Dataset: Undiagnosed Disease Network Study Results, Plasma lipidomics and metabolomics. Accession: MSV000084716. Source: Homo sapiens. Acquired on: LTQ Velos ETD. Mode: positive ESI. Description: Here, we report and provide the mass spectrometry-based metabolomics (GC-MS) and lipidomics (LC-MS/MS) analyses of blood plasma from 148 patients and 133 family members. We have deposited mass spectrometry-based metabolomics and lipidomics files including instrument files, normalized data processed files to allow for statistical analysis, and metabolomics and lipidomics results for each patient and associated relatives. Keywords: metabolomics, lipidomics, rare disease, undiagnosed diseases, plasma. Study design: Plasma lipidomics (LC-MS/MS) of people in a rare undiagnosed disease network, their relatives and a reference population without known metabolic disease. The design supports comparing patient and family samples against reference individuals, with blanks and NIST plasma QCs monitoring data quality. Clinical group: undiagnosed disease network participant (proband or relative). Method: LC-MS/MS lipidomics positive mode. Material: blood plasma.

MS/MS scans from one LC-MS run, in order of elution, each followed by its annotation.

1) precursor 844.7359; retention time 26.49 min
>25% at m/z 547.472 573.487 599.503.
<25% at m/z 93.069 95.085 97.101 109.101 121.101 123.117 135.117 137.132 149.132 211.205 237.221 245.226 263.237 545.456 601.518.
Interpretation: Level 3: TG 50:4 | C53H94O6 | [M+NH4]+.
Peak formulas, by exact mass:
- 601.518 C39H69O4+
- 599.503 C39H67O4+
- 573.487 C37H65O4+
- 547.472 C35H63O4+
- 545.456 C35H61O4+
- 263.237 C18H31O+
- 245.226 C18H29+
- 237.221 C16H29O+
- 211.205 C14H27O+
- 149.132 C11H17+
- 137.132 C10H17+
- 135.117 C10H15+
- 123.117 C9H15+
- 121.101 C9H13+
- 109.101 C8H13+
- 95.085 C7H11+

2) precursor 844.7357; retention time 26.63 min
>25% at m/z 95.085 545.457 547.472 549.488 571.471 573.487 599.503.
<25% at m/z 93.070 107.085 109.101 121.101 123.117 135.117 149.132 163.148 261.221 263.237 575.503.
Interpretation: triacylglycerol; TG 50:4; C53H94O6; [M+NH4]+.
Peak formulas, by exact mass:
- 599.503 C39H67O4+
- 575.503 C37H67O4+
- 573.487 C37H65O4+
- 571.471 C37H63O4+
- 549.488 C35H65O4+
- 547.472 C35H63O4+
- 545.457 C35H61O4+
- 263.237 C18H31O+
- 261.221 C18H29O+
- 163.148 C12H19+
- 149.132 C11H17+
- 135.117 C10H15+
- 123.117 C9H15+
- 121.101 C9H13+
- 109.101 C8H13+
- 107.085 C8H11+
- 95.085 C7H11+
- 93.070 C7H9+

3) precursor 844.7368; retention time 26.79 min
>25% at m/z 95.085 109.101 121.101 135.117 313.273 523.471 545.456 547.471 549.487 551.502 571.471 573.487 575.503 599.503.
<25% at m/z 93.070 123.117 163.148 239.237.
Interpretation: Lipid: TG 50:4 (C53H94O6, [M+NH4]+).
Peak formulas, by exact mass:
- 599.503 C39H67O4+
- 575.503 C37H67O4+
- 573.487 C37H65O4+
- 571.471 C37H63O4+
- 551.502 C35H67O4+
- 549.487 C35H65O4+
- 547.471 C35H63O4+
- 545.456 C35H61O4+
- 523.471 C33H63O4+
- 313.273 C19H37O3+
- 239.237 C16H31O+
- 163.148 C12H19+
- 135.117 C10H15+
- 123.117 C9H15+
- 121.101 C9H13+
- 109.101 C8H13+
- 95.085 C7H11+
- 93.070 C7H9+

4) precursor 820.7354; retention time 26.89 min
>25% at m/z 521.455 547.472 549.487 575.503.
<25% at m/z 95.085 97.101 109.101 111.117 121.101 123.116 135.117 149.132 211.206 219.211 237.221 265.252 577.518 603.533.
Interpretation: triacylglycerol; TG 48:2; C51H94O6; [M+NH4]+.
Peak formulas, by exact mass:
- 603.533 C39H71O4+
- 577.518 C37H69O4+
- 575.503 C37H67O4+
- 549.487 C35H65O4+
- 547.472 C35H63O4+
- 521.455 C33H61O4+
- 265.252 C18H33O+
- 237.221 C16H29O+
- 219.211 C16H27+
- 211.206 C14H27O+
- 149.132 C11H17+
- 135.117 C10H15+
- 123.116 C9H15+
- 121.101 C9H13+
- 111.117 C8H15+
- 109.101 C8H13+
- 97.101 C7H13+
- 95.085 C7H11+

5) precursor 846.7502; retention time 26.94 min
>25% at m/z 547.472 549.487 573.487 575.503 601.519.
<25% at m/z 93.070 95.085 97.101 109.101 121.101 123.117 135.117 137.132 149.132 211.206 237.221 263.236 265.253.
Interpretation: Lipid: TG 50:3 (C53H96O6, [M+NH4]+).
Peak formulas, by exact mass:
- 601.519 C39H69O4+
- 575.503 C37H67O4+
- 573.487 C37H65O4+
- 549.487 C35H65O4+
- 547.472 C35H63O4+
- 265.253 C18H33O+
- 263.236 C18H31O+
- 237.221 C16H29O+
- 211.206 C14H27O+
- 149.132 C11H17+
- 137.132 C10H17+
- 135.117 C10H15+
- 123.117 C9H15+
- 121.101 C9H13+
- 109.101 C8H13+
- 97.101 C7H13+
- 95.085 C7H11+
- 93.070 C7H9+

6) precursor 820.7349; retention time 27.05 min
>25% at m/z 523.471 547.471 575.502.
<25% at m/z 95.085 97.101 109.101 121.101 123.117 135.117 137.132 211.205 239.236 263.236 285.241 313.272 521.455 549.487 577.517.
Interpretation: [M+NH4]+ of TG 48:2, C51H94O6 (rule-based lipid annotation). Sum composition; the individual chains are not resolved.
Peak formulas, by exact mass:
- 577.517 C37H69O4+
- 575.502 C37H67O4+
- 549.487 C35H65O4+
- 547.471 C35H63O4+
- 523.471 C33H63O4+
- 521.455 C33H61O4+
- 313.272 C19H37O3+
- 285.241 C17H33O3+
- 263.236 C18H31O+
- 239.236 C16H31O+
- 211.205 C14H27O+
- 137.132 C10H17+
- 135.117 C10H15+
- 123.117 C9H15+
- 121.101 C9H13+
- 109.101 C8H13+
- 97.101 C7H13+
- 95.085 C7H11+

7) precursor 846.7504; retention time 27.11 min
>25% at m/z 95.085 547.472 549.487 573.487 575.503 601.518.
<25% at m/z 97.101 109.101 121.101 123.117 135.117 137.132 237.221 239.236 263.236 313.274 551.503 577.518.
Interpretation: Lipid: TG 50:3 (C53H96O6, [M+NH4]+).
Peak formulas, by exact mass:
- 601.518 C39H69O4+
- 577.518 C37H69O4+
- 575.503 C37H67O4+
- 573.487 C37H65O4+
- 551.503 C35H67O4+
- 549.487 C35H65O4+
- 547.472 C35H63O4+
- 313.274 C19H37O3+
- 263.236 C18H31O+
- 239.236 C16H31O+
- 237.221 C16H29O+
- 137.132 C10H17+
- 135.117 C10H15+
- 123.117 C9H15+
- 121.101 C9H13+
- 109.101 C8H13+
- 97.101 C7H13+
- 95.085 C7H11+

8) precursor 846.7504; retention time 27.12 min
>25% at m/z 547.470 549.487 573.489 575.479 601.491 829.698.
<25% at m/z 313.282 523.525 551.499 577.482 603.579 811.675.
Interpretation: Lipid: TG 50:3 (C53H96O6, [M+NH4]+).
Peak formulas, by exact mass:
- 573.489 C37H65O4+
- 551.499 C35H67O4+
- 549.487 C35H65O4+
- 547.470 C35H63O4+

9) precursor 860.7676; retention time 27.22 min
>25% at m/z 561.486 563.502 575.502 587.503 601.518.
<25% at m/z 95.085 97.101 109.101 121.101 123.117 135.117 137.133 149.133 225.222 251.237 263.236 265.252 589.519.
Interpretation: Level 3: TG 51:3 | C54H98O6 | [M+NH4]+. Sum composition; the individual chains are not resolved.
Peak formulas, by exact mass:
- 601.518 C39H69O4+
- 589.519 C38H69O4+
- 587.503 C38H67O4+
- 575.502 C37H67O4+
- 563.502 C36H67O4+
- 561.486 C36H65O4+
- 265.252 C18H33O+
- 263.236 C18H31O+
- 251.237 C17H31O+
- 149.133 C11H17+
- 137.133 C10H17+
- 135.117 C10H15+
- 123.117 C9H15+
- 121.101 C9H13+
- 109.101 C8H13+
- 97.101 C7H13+
- 95.085 C7H11+

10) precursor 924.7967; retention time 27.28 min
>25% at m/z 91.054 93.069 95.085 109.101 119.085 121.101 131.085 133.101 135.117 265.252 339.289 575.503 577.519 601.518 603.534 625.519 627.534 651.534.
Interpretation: [M+NH4]+ of TG 56:6, C59H102O6 (rule-based lipid annotation).
Peak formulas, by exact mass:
- 651.534 C43H71O4+
- 627.534 C41H71O4+
- 625.519 C41H69O4+
- 603.534 C39H71O4+
- 601.518 C39H69O4+
- 577.519 C37H69O4+
- 575.503 C37H67O4+
- 339.289 C21H39O3+
- 265.252 C18H33O+
- 135.117 C10H15+
- 133.101 C10H13+
- 131.085 C10H11+
- 121.101 C9H13+
- 119.085 C9H11+
- 109.101 C8H13+
- 95.085 C7H11+
- 93.069 C7H9+
- 91.054 C7H7+

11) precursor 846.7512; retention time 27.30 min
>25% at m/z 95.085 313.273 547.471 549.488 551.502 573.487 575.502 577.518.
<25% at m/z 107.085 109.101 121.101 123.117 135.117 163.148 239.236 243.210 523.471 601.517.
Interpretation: [M+NH4]+ of TG 50:3, C53H96O6 (rule-based lipid annotation). Only the total of carbons and double bonds is known.
Peak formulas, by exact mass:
- 601.517 C39H69O4+
- 577.518 C37H69O4+
- 575.502 C37H67O4+
- 573.487 C37H65O4+
- 551.502 C35H67O4+
- 549.488 C35H65O4+
- 547.471 C35H63O4+
- 523.471 C33H63O4+
- 313.273 C19H37O3+
- 243.210 C18H27+
- 239.236 C16H31O+
- 163.148 C12H19+
- 135.117 C10H15+
- 123.117 C9H15+
- 121.101 C9H13+
- 109.101 C8H13+
- 107.085 C8H11+
- 95.085 C7H11+

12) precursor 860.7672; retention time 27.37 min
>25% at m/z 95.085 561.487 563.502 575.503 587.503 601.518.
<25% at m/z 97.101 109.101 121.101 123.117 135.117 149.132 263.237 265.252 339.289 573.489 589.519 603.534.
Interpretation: triacylglycerol; TG 51:3; C54H98O6; [M+NH4]+. Sum composition; the individual chains are not resolved.
Peak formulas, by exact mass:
- 603.534 C39H71O4+
- 601.518 C39H69O4+
- 589.519 C38H69O4+
- 587.503 C38H67O4+
- 575.503 C37H67O4+
- 573.489 C37H65O4+
- 563.502 C36H67O4+
- 561.487 C36H65O4+
- 339.289 C21H39O3+
- 265.252 C18H33O+
- 263.237 C18H31O+
- 149.132 C11H17+
- 135.117 C10H15+
- 123.117 C9H15+
- 121.101 C9H13+
- 109.101 C8H13+
- 97.101 C7H13+
- 95.085 C7H11+
